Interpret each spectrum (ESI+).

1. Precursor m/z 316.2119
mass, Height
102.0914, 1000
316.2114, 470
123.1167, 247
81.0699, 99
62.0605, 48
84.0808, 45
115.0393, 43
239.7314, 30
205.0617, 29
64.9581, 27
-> Likely formula C16H29NO5 ([M+H]+, ion C16H30NO5+). Likely class: Fatty Acyls. Estimated probability 0.90. RT = 1.9 min.
Chance of each structure for C16H29NO5 [M+H]+: COC(=O)CCC(=O)OCCN1C(C)(C)CC(O)CC1(C)C, p=0.11; CC1(C)CC(OC(=O)CCCC(=O)O)CC(C)(C)N1CCO (in silico), p=0.03; COC(=O)CCC(=O)OC1CC(C)(C)N(CCO)C(C)(C)C1 (in silico), p=0.03; other, p=0.83
Annotated peaks: 62.0605 C2H8NO+; 81.0699 C6H9+; 84.0808 C5H10N+; 102.0914 C5H12NO+; 115.0393 C5H7O3+; 123.1167 C9H15+; 316.2114 C16H30NO5+ (precursor)

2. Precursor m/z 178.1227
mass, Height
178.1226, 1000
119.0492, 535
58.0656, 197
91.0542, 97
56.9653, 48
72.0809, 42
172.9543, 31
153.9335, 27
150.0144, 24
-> Ion formula C11H16NO+; adduct and structure open. Estimated probability 1.00. RT = 0.3 min.
Chance of each structure for C11H16NO [M]+: (3-formylphenyl)methyl-trimethylazanium, C[N+](C)(C)Cc1cccc(C=O)c1, p=0.34; (2-formylphenyl)methyl-trimethylazanium, C[N+](C)(C)Cc1ccccc1C=O, p=0.27; trimethyl(phenacyl)azanium, C[N+](C)(C)CC(=O)c1ccccc1, p=0.16; (4-formylphenyl)methyl-trimethylazanium, C[N+](C)(C)Cc1ccc(C=O)cc1, p=0.04; other, p=0.19
Annotated peaks: 58.0656 C3H8N+; 72.0809 C4H10N+; 91.0542 C7H7+ (loss of C4H9NO); 119.0492 C8H7O+ (loss of C3H9N); 178.1226 C11H16NO+ (precursor)

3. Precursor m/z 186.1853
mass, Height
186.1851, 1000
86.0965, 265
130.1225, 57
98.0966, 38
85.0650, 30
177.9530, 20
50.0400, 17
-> Likely formula C11H23NO ([M+H]+, ion C11H24NO+). Likely class: Piperidines. Estimated probability 0.88. RT = 0.3 min.
Chance of each structure for C11H23NO [M+H]+: 1-ethyl-2,2,6,6-tetramethylpiperidin-4-ol, CCN1C(C)(C)CC(O)CC1(C)C, p=0.46; other, p=0.54
Annotated peaks: 85.0650 C5H9O+; 86.0965 C5H12N+; 98.0966 C6H12N+ (loss of C5H12O); 130.1225 C7H16NO+ (loss of C4H8); 186.1851 C11H24NO+ (precursor)

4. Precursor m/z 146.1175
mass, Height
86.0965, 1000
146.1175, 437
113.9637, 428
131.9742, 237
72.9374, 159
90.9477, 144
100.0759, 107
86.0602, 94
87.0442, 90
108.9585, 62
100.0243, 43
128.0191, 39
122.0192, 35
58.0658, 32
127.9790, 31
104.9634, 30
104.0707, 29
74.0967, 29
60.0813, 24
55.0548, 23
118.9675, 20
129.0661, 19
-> Ion formula C7H16NO2+; adduct and structure open. Likely class: Carboxylic acids and derivatives. Estimated probability 0.99. RT = 0.3 min.
Annotated peaks: 86.0602 C4H8NO+ (loss of C3H8O); 86.0965 C5H12N+ (loss of C2H4O2); 87.0442 C4H7O2+ (loss of C3H9N); 100.0759 C5H10NO+ (loss of C2H6O); 146.1175 C7H16NO2+ (precursor)

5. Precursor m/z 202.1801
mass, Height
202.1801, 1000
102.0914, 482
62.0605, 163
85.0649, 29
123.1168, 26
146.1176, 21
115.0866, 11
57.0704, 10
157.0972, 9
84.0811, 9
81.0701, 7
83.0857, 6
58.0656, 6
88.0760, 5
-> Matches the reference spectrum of 4-Hydroxy-1-(2-hydroxyethyl)-2,2,6,6-tetramethylpiperidine. Formula C11H23NO2, ion [M+H]+, structure CC1(C)CC(O)CC(C)(C)N1CCO. RT = 0.3 min.
Annotated peaks: 62.0605 C2H8NO+; 81.0701 C6H9+; 83.0857 C6H11+; 84.0811 C5H10N+ tetrahydropyridinium (piperidine type); 85.0649 C5H9O+; 88.0760 C4H10NO+; 102.0914 C5H12NO+; 123.1168 C9H15+ (loss of C2H9NO2); 146.1176 C7H16NO2+ (loss of C4H8); 202.1801 C11H24NO2+ (precursor)

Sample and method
Source given for the study: environmental samples
MS platform: Q Exactive
Preparation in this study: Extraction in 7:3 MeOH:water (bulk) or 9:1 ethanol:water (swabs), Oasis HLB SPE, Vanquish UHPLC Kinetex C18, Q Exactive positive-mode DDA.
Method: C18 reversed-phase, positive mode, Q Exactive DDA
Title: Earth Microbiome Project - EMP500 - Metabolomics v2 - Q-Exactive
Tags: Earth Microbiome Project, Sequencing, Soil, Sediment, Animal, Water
